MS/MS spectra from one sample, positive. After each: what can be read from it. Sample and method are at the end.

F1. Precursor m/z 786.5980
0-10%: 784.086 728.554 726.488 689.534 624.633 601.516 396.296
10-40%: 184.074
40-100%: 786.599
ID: PC 36:2, C44H84NO8P, [M+H]+; phosphatidylcholine by its class-specific fragments. Sum composition; the individual chains are not resolved. Elutes at 1040 s.
Peak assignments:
  m/z 786.599 C44H85NO8P+ (precursor)
  m/z 728.554 C41H79NO7P+ (loss of C3H6O)
  m/z 624.633 C40H82NO3+
  m/z 601.516 C39H69O4+
  m/z 184.074 C5H15NO4P+

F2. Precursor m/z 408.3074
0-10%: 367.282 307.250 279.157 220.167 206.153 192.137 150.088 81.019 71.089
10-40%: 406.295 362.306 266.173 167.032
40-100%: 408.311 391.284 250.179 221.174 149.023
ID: Composition C24H42NO4+; not identified further. Elutes at 186 s.
Peak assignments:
  m/z 408.311 C24H42NO4+ (precursor)
  m/z 391.284 C24H39O4+ (loss of NH3)
  m/z 367.282 C22H39O4+ (loss of C2H3N)
  m/z 362.306 C23H40NO2+ (loss of CH2O2)
  m/z 279.157 C16H23O4+
  m/z 250.179 C15H24NO2+
  m/z 221.174 C11H25O4+
  m/z 206.153 C13H20NO+
  m/z 192.137 C12H18NO+
  m/z 149.023 C8H5O3+
  m/z 81.019 CH5O4+

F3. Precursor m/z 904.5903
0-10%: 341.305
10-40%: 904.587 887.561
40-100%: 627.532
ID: Ion C47H87NO13P+, likely [M+NH4]+ of C47H83O13P; structure open. Elutes at 336 s.
Peak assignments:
  m/z 904.587 C47H87NO13P+ (precursor)
  m/z 887.561 C47H84O13P+ (loss of NH3)
  m/z 341.305 C21H41O3+

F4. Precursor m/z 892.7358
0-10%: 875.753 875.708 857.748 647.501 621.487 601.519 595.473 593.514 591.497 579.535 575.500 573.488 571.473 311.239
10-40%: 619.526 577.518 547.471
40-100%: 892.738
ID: triacylglycerol; TG 54:8; C57H94O6; [M+NH4]+. Sum composition; the individual chains are not resolved. Elutes at 588 s.
Peak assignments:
  m/z 892.738 C57H98NO6+ (precursor)
  m/z 875.708 C57H95O6+ (loss of NH3)
  m/z 647.501 C43H67O4+
  m/z 621.487 C41H65O4+
  m/z 619.526 C39H71O5+
  m/z 601.519 C39H69O4+
  m/z 595.473 C39H63O4+
  m/z 593.514 C37H69O5+
  m/z 591.497 C37H67O5+
  m/z 579.535 C37H71O4+
  m/z 577.518 C37H69O4+
  m/z 575.500 C37H67O4+
  m/z 573.488 C37H65O4+
  m/z 571.473 C37H63O4+
  m/z 547.471 C35H63O4+
  m/z 311.239 C22H31O+

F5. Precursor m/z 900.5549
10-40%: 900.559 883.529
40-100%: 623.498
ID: Fragments are those of a phosphatidylinositol. Mass fits PI 38:6, C47H79O13P, as [M+NH4]+. Only the total of carbons and double bonds is known. Elutes at 287 s.
Peak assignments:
  m/z 900.559 C47H83NO13P+ (precursor)
  m/z 883.529 C47H80O13P+ (loss of NH3)

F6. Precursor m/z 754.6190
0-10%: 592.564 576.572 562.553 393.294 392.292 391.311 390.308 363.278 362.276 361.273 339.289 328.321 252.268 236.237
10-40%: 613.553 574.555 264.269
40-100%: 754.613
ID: Head-group and chain ions give hexosylceramide: HexCer 18:1;O2/20:1, C44H83NO8, [M+H]+. Elutes at 431 s.
Peak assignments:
  m/z 754.613 C44H84NO8+ (precursor)
  m/z 613.553 C41H73O3+
  m/z 592.564 C38H74NO3+
  m/z 576.572 C38H74NO2+
  m/z 574.555 C38H72NO2+
  m/z 562.553 C37H72NO2+
  m/z 361.273 C23H37O3+
  m/z 339.289 C21H39O3+
  m/z 328.321 C20H42NO2+
  m/z 264.269 C18H34N+
  m/z 252.268 C17H34N+
  m/z 236.237 C16H30N+

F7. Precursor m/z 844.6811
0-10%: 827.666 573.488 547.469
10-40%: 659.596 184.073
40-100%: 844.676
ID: phosphatidylcholine; PC 40:1; C48H94NO8P; [M+H]+. Elutes at 1034 s.
Peak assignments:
  m/z 844.676 C48H95NO8P+ (precursor)
  m/z 659.596 C43H79O4+
  m/z 547.469 C35H63O4+
  m/z 184.073 C5H15NO4P+

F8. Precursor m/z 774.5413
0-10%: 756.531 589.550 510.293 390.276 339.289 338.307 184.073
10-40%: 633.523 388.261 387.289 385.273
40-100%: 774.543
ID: Composition C45H77NO7P+; not identified further. Elutes at 387 s.
Peak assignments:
  m/z 774.543 C45H77NO7P+ (precursor)
  m/z 756.531 C45H75NO6P+ (loss of H2O)
  m/z 390.276 C20H41NO4P+
  m/z 387.289 C25H39O3+
  m/z 339.289 C21H39O3+
  m/z 338.307 C21H40NO2+
  m/z 184.073 C5H15NO4P+

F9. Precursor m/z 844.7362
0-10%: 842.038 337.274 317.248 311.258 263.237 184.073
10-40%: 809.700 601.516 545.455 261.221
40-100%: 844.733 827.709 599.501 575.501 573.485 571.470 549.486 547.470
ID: Lipid: TG 50:4 (C53H94O6, [M+NH4]+). Elutes at 598 s.
Peak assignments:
  m/z 844.733 C53H98NO6+ (precursor)
  m/z 827.709 C53H95O6+ (loss of NH3)
  m/z 809.700 C53H93O5+ (loss of H2O + NH3)
  m/z 601.516 C39H69O4+
  m/z 599.501 C39H67O4+
  m/z 575.501 C37H67O4+
  m/z 573.485 C37H65O4+
  m/z 571.470 C37H63O4+
  m/z 549.486 C35H65O4+
  m/z 547.470 C35H63O4+
  m/z 545.455 C35H61O4+
  m/z 337.274 C21H37O3+
  m/z 317.248 C21H33O2+
  m/z 311.258 C19H35O3+
  m/z 263.237 C18H31O+
  m/z 261.221 C18H29O+

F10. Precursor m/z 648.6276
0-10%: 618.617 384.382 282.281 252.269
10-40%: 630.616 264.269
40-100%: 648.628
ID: Fragments are those of a ceramide. Mass fits Cer 18:1;O2/24:1, C42H81NO3, as [M+H]+. Elutes at 493 s.
Peak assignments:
  m/z 648.628 C42H82NO3+ (precursor)
  m/z 630.616 C42H80NO2+ (loss of H2O)
  m/z 618.617 C41H80NO2+ (loss of CH2O)
  m/z 384.382 C24H50NO2+
  m/z 282.281 C18H36NO+
  m/z 264.269 C18H34N+
  m/z 252.269 C17H34N+

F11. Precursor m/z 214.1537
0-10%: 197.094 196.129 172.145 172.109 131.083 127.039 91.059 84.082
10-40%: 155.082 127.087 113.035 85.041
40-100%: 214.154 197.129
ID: Ion formula probably C10H20N3O2+. Elutes at 1083 s.
Peak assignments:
  m/z 214.154 C10H20N3O2+ (precursor)
  m/z 197.129 C10H17N2O2+ (loss of NH3)
  m/z 172.145 C8H18N3O+ (loss of C2H2O)
  m/z 172.109 C7H14N3O2+ (loss of C3H6)
  m/z 155.082 C7H11N2O2+ (loss of C3H9N)
  m/z 131.083 C5H11N2O2+ (loss of C5H9N)
  m/z 127.087 C6H11N2O+ (loss of C4H9NO)
  m/z 113.035 C4H5N2O2+
  m/z 85.041 C3H5N2O+
  m/z 84.082 C5H10N+

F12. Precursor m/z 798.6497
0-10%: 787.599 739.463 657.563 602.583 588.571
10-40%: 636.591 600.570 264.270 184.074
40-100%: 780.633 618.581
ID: Ion C46H88NO9+, likely [M+H]+ of C46H87NO9; structure open. Likely class: Sphingolipids. Elutes at 422 s.
Peak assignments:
  m/z 780.633 C46H86NO8+ (loss of H2O)
  m/z 657.563 C39H77O7+
  m/z 636.591 C40H78NO4+
  m/z 618.581 C40H76NO3+
  m/z 602.583 C40H76NO2+
  m/z 600.570 C40H74NO2+
  m/z 588.571 C39H74NO2+
  m/z 264.270 C18H34N+

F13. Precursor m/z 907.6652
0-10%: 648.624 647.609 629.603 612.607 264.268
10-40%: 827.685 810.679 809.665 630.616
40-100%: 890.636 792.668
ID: Ion C48H95N2O11S+, likely [M+NH4]+ of C48H91NO11S; structure open. Likely class: Sphingolipids. Elutes at 401 s.
Peak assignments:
  m/z 890.636 C48H92NO11S+ (loss of NH3)
  m/z 810.679 C48H92NO8+ (loss of H3NO3S)
  m/z 630.616 C42H80NO2+
  m/z 612.607 C42H78NO+
  m/z 264.268 C18H34N+

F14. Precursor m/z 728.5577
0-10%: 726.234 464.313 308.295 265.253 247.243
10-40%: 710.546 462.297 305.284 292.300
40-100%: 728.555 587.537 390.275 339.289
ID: Composition C41H79NO7P+; not identified further. Elutes at 437 s.
Peak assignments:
  m/z 728.555 C41H79NO7P+ (precursor)
  m/z 710.546 C41H77NO6P+ (loss of H2O)
  m/z 587.537 C39H71O3+
  m/z 464.313 C23H47NO6P+
  m/z 462.297 C23H45NO6P+
  m/z 390.275 C20H41NO4P+
  m/z 339.289 C21H39O3+
  m/z 308.295 C20H38NO+
  m/z 305.284 C21H37O+
  m/z 292.300 C20H38N+
  m/z 265.253 C18H33O+
  m/z 247.243 C18H31+

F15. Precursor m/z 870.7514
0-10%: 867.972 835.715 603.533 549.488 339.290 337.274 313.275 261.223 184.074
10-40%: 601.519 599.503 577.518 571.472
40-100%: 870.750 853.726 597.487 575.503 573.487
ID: Level 3: TG 52:5 | C55H96O6 | [M+NH4]+. Elutes at 603 s.
Peak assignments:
  m/z 870.750 C55H100NO6+ (precursor)
  m/z 853.726 C55H97O6+ (loss of NH3)
  m/z 835.715 C55H95O5+ (loss of H2O + NH3)
  m/z 603.533 C39H71O4+
  m/z 601.519 C39H69O4+
  m/z 599.503 C39H67O4+
  m/z 597.487 C39H65O4+
  m/z 577.518 C37H69O4+
  m/z 575.503 C37H67O4+
  m/z 573.487 C37H65O4+
  m/z 571.472 C37H63O4+
  m/z 549.488 C35H65O4+
  m/z 339.290 C21H39O3+
  m/z 337.274 C21H37O3+
  m/z 313.275 C19H37O3+
  m/z 261.223 C18H29O+

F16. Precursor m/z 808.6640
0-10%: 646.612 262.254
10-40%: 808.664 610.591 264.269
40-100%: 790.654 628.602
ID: Ion C48H90NO8+, likely [M+H]+ of C48H89NO8; structure open. Elutes at 443 s.
Peak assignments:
  m/z 808.664 C48H90NO8+ (precursor)
  m/z 790.654 C48H88NO7+ (loss of H2O)
  m/z 646.612 C42H80NO3+
  m/z 628.602 C42H78NO2+
  m/z 610.591 C42H76NO+
  m/z 264.269 C18H34N+
  m/z 262.254 C18H32N+

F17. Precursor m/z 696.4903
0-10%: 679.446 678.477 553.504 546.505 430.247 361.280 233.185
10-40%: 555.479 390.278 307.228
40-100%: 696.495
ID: Composition C39H71NO7P+; not identified further. Likely class: Glycerophospholipids. Elutes at 366 s.
Peak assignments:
  m/z 696.495 C39H71NO7P+ (precursor)
  m/z 555.479 C37H63O3+
  m/z 390.278 C20H41NO4P+
  m/z 307.228 C19H31O3+

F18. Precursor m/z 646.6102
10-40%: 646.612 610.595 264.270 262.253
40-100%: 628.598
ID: Ion C42H80NO3+, likely [M+H]+ of C42H79NO3; structure open. Elutes at 450 s.
Peak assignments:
  m/z 646.612 C42H80NO3+ (precursor)
  m/z 628.598 C42H78NO2+ (loss of H2O)
  m/z 610.595 C42H76NO+ (loss of 2 H2O)
  m/z 264.270 C18H34N+
  m/z 262.253 C18H32N+

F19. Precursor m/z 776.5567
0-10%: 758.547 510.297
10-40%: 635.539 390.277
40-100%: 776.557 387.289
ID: Ion C45H79NO7P+, likely [M+H]+ of C45H78NO7P; structure open. Elutes at 413 s.
Peak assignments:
  m/z 776.557 C45H79NO7P+ (precursor)
  m/z 758.547 C45H77NO6P+ (loss of H2O)
  m/z 510.297 C27H45NO6P+
  m/z 387.289 C25H39O3+

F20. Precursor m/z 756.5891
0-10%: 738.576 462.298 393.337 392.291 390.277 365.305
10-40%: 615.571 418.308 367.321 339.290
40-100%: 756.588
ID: Ion C43H83NO7P+, likely [M+H]+ of C43H82NO7P; structure open. Elutes at 467 s.
Peak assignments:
  m/z 756.588 C43H83NO7P+ (precursor)
  m/z 738.576 C43H81NO6P+ (loss of H2O)
  m/z 615.571 C41H75O3+
  m/z 462.298 C23H45NO6P+
  m/z 418.308 C22H45NO4P+
  m/z 393.337 C25H45O3+
  m/z 392.291 C20H43NO4P+
  m/z 367.321 C23H43O3+
  m/z 365.305 C23H41O3+
  m/z 339.290 C21H39O3+

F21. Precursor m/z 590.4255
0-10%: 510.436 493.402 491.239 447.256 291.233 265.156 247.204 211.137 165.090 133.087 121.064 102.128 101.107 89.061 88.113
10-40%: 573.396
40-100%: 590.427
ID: Composition C31H60NO9+; not identified further. Elutes at 89 s.
Peak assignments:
  m/z 590.427 C31H60NO9+ (precursor)
  m/z 573.396 C31H57O9+ (loss of NH3)
  m/z 447.256 C22H39O9+
  m/z 291.233 C19H31O2+
  m/z 247.204 C17H27O+
  m/z 165.090 C10H13O2+
  m/z 121.064 C8H9O+

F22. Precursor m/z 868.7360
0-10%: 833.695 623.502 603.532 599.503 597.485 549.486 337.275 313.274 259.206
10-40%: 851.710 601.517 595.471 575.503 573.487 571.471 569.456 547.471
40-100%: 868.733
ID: [M+NH4]+ of TG 52:6, C55H94O6 (rule-based lipid annotation). Elutes at 592 s.
Peak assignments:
  m/z 868.733 C55H98NO6+ (precursor)
  m/z 851.710 C55H95O6+ (loss of NH3)
  m/z 623.502 C41H67O4+
  m/z 603.532 C39H71O4+
  m/z 601.517 C39H69O4+
  m/z 599.503 C39H67O4+
  m/z 597.485 C39H65O4+
  m/z 595.471 C39H63O4+
  m/z 575.503 C37H67O4+
  m/z 573.487 C37H65O4+
  m/z 571.471 C37H63O4+
  m/z 569.456 C37H61O4+
  m/z 549.486 C35H65O4+
  m/z 547.471 C35H63O4+
  m/z 337.275 C21H37O3+
  m/z 313.274 C19H37O3+
  m/z 259.206 C18H27O+

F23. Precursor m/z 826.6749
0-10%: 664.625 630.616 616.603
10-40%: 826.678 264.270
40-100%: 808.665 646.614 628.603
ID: Ion C48H92NO9+, likely [M+H]+ of C48H91NO9; structure open. Elutes at 463 s.
Peak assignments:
  m/z 826.678 C48H92NO9+ (precursor)
  m/z 808.665 C48H90NO8+ (loss of H2O)
  m/z 664.625 C42H82NO4+
  m/z 646.614 C42H80NO3+
  m/z 630.616 C42H80NO2+
  m/z 628.603 C42H78NO2+
  m/z 616.603 C41H78NO2+
  m/z 264.270 C18H34N+

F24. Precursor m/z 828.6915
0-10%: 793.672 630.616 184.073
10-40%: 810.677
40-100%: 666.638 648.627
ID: Ion C48H94NO9+, likely [M+H]+ of C48H93NO9; structure open. Elutes at 476 s.
Peak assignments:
  m/z 810.677 C48H92NO8+ (loss of H2O)
  m/z 666.638 C42H84NO4+
  m/z 648.627 C42H82NO3+
  m/z 630.616 C42H80NO2+

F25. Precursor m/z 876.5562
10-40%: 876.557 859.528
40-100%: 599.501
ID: Level 3: PI 36:4 | C45H79O13P | [M+NH4]+. Sum composition; the individual chains are not resolved. Elutes at 287 s.
Peak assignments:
  m/z 876.557 C45H83NO13P+ (precursor)
  m/z 859.528 C45H80O13P+ (loss of NH3)

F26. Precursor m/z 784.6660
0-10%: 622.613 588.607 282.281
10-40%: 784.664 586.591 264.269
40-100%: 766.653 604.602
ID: Ion C46H90NO8+, likely [M+H]+ of C46H89NO8; structure open. Elutes at 472 s.
Peak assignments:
  m/z 784.664 C46H90NO8+ (precursor)
  m/z 766.653 C46H88NO7+ (loss of H2O)
  m/z 622.613 C40H80NO3+
  m/z 604.602 C40H78NO2+
  m/z 588.607 C40H78NO+
  m/z 586.591 C40H76NO+
  m/z 282.281 C18H36NO+
  m/z 264.269 C18H34N+

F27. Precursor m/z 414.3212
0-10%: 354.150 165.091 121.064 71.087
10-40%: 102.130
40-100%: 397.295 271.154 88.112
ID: Composition C23H44NO5+; not identified further. Elutes at 85 s.
Peak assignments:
  m/z 397.295 C23H41O5+ (loss of NH3)
  m/z 271.154 C14H23O5+
  m/z 165.091 C10H13O2+
  m/z 121.064 C8H9O+
  m/z 71.087 C5H11+

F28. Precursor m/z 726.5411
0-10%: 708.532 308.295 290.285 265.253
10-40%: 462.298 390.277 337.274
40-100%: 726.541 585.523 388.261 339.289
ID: Ion C41H77NO7P+, likely [M+H]+ of C41H76NO7P; structure open. Likely class: Glycerophospholipids. Elutes at 412 s.
Peak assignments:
  m/z 726.541 C41H77NO7P+ (precursor)
  m/z 708.532 C41H75NO6P+ (loss of H2O)
  m/z 585.523 C39H69O3+
  m/z 462.298 C23H45NO6P+
  m/z 339.289 C21H39O3+
  m/z 337.274 C21H37O3+
  m/z 308.295 C20H38NO+
  m/z 290.285 C20H36N+
  m/z 265.253 C18H33O+

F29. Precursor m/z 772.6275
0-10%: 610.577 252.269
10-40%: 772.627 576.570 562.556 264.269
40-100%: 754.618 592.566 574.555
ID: Lipid HexCer 38:1;O3 (C44H85NO9, [M+H]+); chains and positions are not fixed. Elutes at 428 s.
Peak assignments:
  m/z 772.627 C44H86NO9+ (precursor)
  m/z 754.618 C44H84NO8+ (loss of H2O)
  m/z 610.577 C38H76NO4+
  m/z 592.566 C38H74NO3+
  m/z 576.570 C38H74NO2+
  m/z 574.555 C38H72NO2+
  m/z 562.556 C37H72NO2+
  m/z 264.269 C18H34N+
  m/z 252.269 C17H34N+

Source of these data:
Run type: pooled QC
Data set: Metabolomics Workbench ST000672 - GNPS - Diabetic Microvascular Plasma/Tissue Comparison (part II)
